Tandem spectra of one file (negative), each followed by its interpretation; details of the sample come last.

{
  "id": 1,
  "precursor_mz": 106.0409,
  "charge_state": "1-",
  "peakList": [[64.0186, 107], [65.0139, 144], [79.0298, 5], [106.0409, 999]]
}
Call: Likely formula C5H5N3 ([M-H]-, ion C5H4N3-). Elutes at 10.1 min. Energy setting: 40.
Assigned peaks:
  m/z 64.0186 C4H2N- (loss of CH2N2)
  m/z 65.0139 C3HN2- (loss of C2H3N)
  m/z 106.0409 precursor
Ranked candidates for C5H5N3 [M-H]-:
  2-(1-aminoethylidene)propanedinitrile, CC(N)=C(C#N)C#N, p=0.06
  CC(CC#N)=NC#N (in silico), p=0.05
  something else, p=0.89

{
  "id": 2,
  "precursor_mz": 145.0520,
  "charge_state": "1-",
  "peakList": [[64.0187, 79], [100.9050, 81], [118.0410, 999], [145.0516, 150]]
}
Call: Likely formula C7H6N4 ([M-H]-, ion C7H5N4-). Elutes at 10.2 min. Energy setting: 40.
Assigned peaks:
  m/z 64.0187 C4H2N- (loss of C3H3N3)
  m/z 118.0410 C6H4N3- (loss of HCN)
  m/z 145.0516 precursor

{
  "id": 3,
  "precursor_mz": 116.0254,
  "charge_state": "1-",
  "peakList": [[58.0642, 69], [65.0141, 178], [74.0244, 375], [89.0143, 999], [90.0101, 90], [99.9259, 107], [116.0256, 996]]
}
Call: Likely formula C6H3N3 ([M-H]-, ion C6H2N3-). Elutes at 10.2 min. Energy setting: 40.
Assigned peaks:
  m/z 90.0101 C4N3- (loss of C2H2)
  m/z 116.0256 precursor
Ranked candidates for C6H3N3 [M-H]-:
  prop-1-ene-1,1,3-tricarbonitrile, N#CCC=C(C#N)C#N, p=0.11
  1H-pyrrole-3,4-dicarbonitrile, N#Cc1c[nH]cc1C#N, p=0.04
  1H-pyrrole-2,3-dicarbonitrile, N#Cc1cc[nH]c1C#N, p=0.03
  something else, p=0.82

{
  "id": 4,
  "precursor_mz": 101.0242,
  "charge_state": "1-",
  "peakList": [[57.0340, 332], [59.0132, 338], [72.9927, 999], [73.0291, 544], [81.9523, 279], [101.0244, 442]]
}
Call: Ion formula C4H5O3-; adduct and structure open. Elutes at 10.2 min. Energy setting: 40.
Assigned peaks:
  m/z 57.0340 C3H5O- (loss of CO2)
  m/z 59.0132 C2H3O2- (loss of C2H2O)
  m/z 72.9927 C2HO3- (loss of C2H4)
  m/z 73.0291 C3H5O2- (loss of CO)
  m/z 101.0244 precursor

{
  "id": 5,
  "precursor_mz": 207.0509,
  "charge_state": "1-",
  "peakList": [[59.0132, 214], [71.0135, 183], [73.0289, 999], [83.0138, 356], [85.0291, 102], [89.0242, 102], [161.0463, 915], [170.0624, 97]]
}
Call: Ion formula C7H11O7-; adduct and structure open. Elutes at 10.2 min. Energy setting: 40.
Assigned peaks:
  m/z 59.0132 C2H3O2-
  m/z 71.0135 C3H3O2-
  m/z 73.0289 C3H5O2-
  m/z 83.0138 C4H3O2-
  m/z 85.0291 C4H5O2-
  m/z 89.0242 C3H5O3-
  m/z 161.0463 C6H9O5- (loss of CH2O2)

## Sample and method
Organism or sample type: Canis lupus familiaris
Mass spectrometer: Thermo Q Exactive Orbitrap
Preparation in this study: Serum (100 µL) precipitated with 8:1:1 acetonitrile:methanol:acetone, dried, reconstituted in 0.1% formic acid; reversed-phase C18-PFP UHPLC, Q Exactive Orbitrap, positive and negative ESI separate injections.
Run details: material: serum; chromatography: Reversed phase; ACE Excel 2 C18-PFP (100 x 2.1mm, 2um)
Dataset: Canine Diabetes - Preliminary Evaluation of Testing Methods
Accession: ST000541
